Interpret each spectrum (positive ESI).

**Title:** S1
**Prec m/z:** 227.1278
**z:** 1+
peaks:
79.0544/999 "C6H7+"
81.0700/335 "C6H9+"
93.0698/138 "C7H9+"
107.0855/645 "C8H11+"
117.0699/95 "C9H9+"
125.0962/655 "C8H13O+"
135.0804/373 "C9H11O+ loss of C3H8O3"
153.0910/332 "C9H13O2+ loss of C3H6O2"
167.0706/93 "C9H11O3+ loss of C3H8O"
227.1275/257 "C12H19O4+ (precursor)"
END
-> Composition C12H19O4+; not identified further. tR 4.0 min.

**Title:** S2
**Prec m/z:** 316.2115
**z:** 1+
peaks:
81.0700/989 "C6H9+"
84.0445/138 "C4H6NO+"
86.0965/141 "C5H12N+"
95.0855/416 "C7H11+"
116.0706/342 "C5H10NO2+"
130.0499/281 "C5H8NO3+"
137.1325/434 "C10H17+"
145.0494/61 "C6H9O4+"
157.1336/53
162.0761/999 "C6H12NO4+"
END
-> C16H30NO5+; most likely C16H29NO5 as [M+H]+. No structure assigned. tR 4.1 min.

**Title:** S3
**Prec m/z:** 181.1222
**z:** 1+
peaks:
83.0493/313 "C5H7O+ loss of C6H10O"
95.0491/108 "C6H7O+ loss of C5H10O"
97.0648/171 "C6H9O+ loss of C5H8O"
107.0856/45 "C8H11+ loss of C3H6O2"
121.1012/81 "C9H13+ loss of C2H4O2"
125.0597/962 "C7H9O2+ loss of C4H8"
135.1168/41 "C10H15+ loss of CH2O2"
145.1013/73
163.1118/999 "C11H15O+ loss of H2O"
181.1222/425 "C11H17O2+ (precursor)"
END
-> C11H17O2+; most likely C11H16O2 as [M+H]+. No structure assigned. tR 4.2 min.
Ranked candidates for C11H16O2 [M+H]+: 3-methyl-1-(7-oxabicyclo[2.2.1]heptan-2-yl)but-2-en-1-one, CC(C)=CC(=O)C1CC2CCC1O2: 0.10; 2,2-dimethyl-5,6,7,8-tetrahydro-3H-chromen-4-one, CC1(C)CC(=O)C2=C(CCCC2)O1: 0.06; CC(C)=CC(=O)CC1CCCC1=O (in silico): 0.03; something else: 0.81

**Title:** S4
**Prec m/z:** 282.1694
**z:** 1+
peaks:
134.0965/63 "C9H12N+"
147.1169/63 "C11H15+"
168.1022/84 "C9H14NO2+"
170.1177/199 "C9H16NO2+"
175.1120/86 "C12H15O+"
203.1068/70 "C13H15O2+ loss of C2H9NO2"
204.1383/64 "C13H18NO+ loss of C2H6O3"
232.1336/85 "C14H18NO2+ loss of CH6O2"
264.1593/132 "C15H22NO3+ loss of H2O"
282.1698/999 "C15H24NO4+ (precursor)"
END
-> Composition C15H24NO4+; not identified further. tR 4.2 min.

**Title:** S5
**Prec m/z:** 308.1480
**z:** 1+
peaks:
88.0393/291 "C3H6NO2+"
133.0648/199 "C9H9O+"
161.0962/615 "C11H13O+"
189.0909/183 "C12H13O2+"
202.1226/130 "C13H16NO+"
221.1176/148 "C13H17O3+ loss of C3H5NO2"
230.1175/229 "C14H16NO2+ loss of C2H6O3"
248.1277/222 "C14H18NO3+ loss of C2H4O2"
276.1214/155
308.1488/999 "C16H22NO5+ (precursor)"
END
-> Composition C16H22NO5+; not identified further. tR 4.4 min.

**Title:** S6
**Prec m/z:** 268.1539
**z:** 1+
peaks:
88.0392/108 "C3H6NO2+"
152.0707/97 "C8H10NO2+"
163.1116/144 "C11H15O+"
176.1432/130 "C12H18N+ loss of C2H4O4"
200.0921/115 "C9H14NO4+ loss of C5H8"
204.1381/106 "C13H18NO+ loss of CH2O2 + H2O"
222.1490/736 "C13H20NO2+ loss of CH2O2"
250.1073/103
250.1435/109 "C14H20NO3+ loss of H2O"
268.1544/999 "C14H22NO4+ (precursor)"
END
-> C14H22NO4+; most likely C14H21NO4 as [M+H]+. No structure assigned. tR 4.5 min.
Ranked candidates for C14H21NO4 [M+H]+: CCC=CC=C(C)C1CNC(C(=O)O)C1CC(=O)O (in silico): 0.11; something else: 0.89

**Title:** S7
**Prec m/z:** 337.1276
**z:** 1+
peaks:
231.1379/488 "C15H19O2+"
245.1161/482
273.1133/786
273.1482/626
291.1230/734 "C16H19O5+ loss of CH2O2"
301.1069/520 "C17H17O5+ loss of 2 H2O"
301.1431/709
319.1186/882 "C17H19O6+ loss of H2O"
319.1558/753
337.1284/999 "C17H21O7+ (precursor)"
END
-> Composition C17H21O7+; not identified further. tR 4.5 min.

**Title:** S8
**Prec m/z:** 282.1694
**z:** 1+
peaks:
95.0855/109 "C7H11+"
119.0855/53 "C9H11+"
145.1011/49
175.1118/115 "C12H15O+"
187.1117/75 "C13H15O+ loss of C2H9NO3"
193.1222/49 "C12H17O2+ loss of C3H7NO2"
203.1066/94 "C13H15O2+ loss of C2H9NO2"
204.1383/67 "C13H18NO+ loss of C2H6O3"
222.1489/69 "C13H20NO2+ loss of C2H4O2"
282.1695/999 "C15H24NO4+ (precursor)"
END
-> Ion formula probably C15H24NO4+. tR 4.6 min.

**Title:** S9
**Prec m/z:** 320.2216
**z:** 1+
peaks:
105.0701/28 "C8H9+"
110.0965/51 "C7H12N+"
142.1229/29 "C8H16NO+"
162.0911/29 "C10H12NO+"
242.1896/34 "C17H24N+ loss of C2H6O3"
260.2007/124 "C17H26NO+ loss of C2H4O2"
278.2108/124 "C17H28NO2+ loss of C2H2O"
302.1413/31
302.2101/50
320.2222/999 "C19H30NO3+ (precursor)"
END
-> Composition C19H30NO3+; not identified further. tR 4.6 min.

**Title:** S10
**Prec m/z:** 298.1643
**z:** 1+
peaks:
80.0497/326 "C5H6N+"
95.0856/438 "C7H11+"
119.0856/134 "C9H11+"
126.0550/167 "C6H8NO2+"
145.1013/135
191.1067/318 "C12H15O2+"
202.1226/275 "C13H16NO+ loss of C2H8O4"
220.1332/117 "C13H18NO2+ loss of C2H6O3"
248.1277/162 "C14H18NO3+ loss of CH6O2"
280.1539/999 "C15H22NO4+ loss of H2O"
END
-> Composition C15H24NO5+; not identified further. tR 4.7 min.

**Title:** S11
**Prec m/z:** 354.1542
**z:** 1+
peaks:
95.0855/371 "C7H11+"
145.1013/341
157.1013/317 "C12H13+"
185.0961/434 "C13H13O+"
220.1334/446 "C13H18NO2+"
231.1017/638 "C14H15O3+"
248.1281/464 "C14H18NO3+"
262.1436/999 "C15H20NO3+ loss of C2H4O4"
266.1387/384 "C14H20NO4+ loss of C3H4O3"
308.1489/860 "C16H22NO5+ loss of CH2O2"
END
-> Composition C17H24NO7+; not identified further. tR 4.8 min.

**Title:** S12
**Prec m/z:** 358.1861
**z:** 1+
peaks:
86.0965/261 "C5H12N+"
93.0700/406 "C7H9+"
100.0393/405 "C4H6NO2+"
121.1012/825 "C9H13+"
132.0656/154 "C5H10NO3+"
146.0448/380 "C5H8NO4+"
178.0711/999 "C6H12NO5+"
199.1805/135
227.1761/67
323.1122/77
END
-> Composition C17H28NO7+; not identified further. tR 4.9 min.

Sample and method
Source given for the study: environmental samples
Acquired on: Q Exactive
Method: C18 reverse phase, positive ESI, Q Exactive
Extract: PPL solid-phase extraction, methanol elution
Latitude and longitude as deposited: 34.85 N, 121.56 W
Material: seawater dissolved organic matter
Project: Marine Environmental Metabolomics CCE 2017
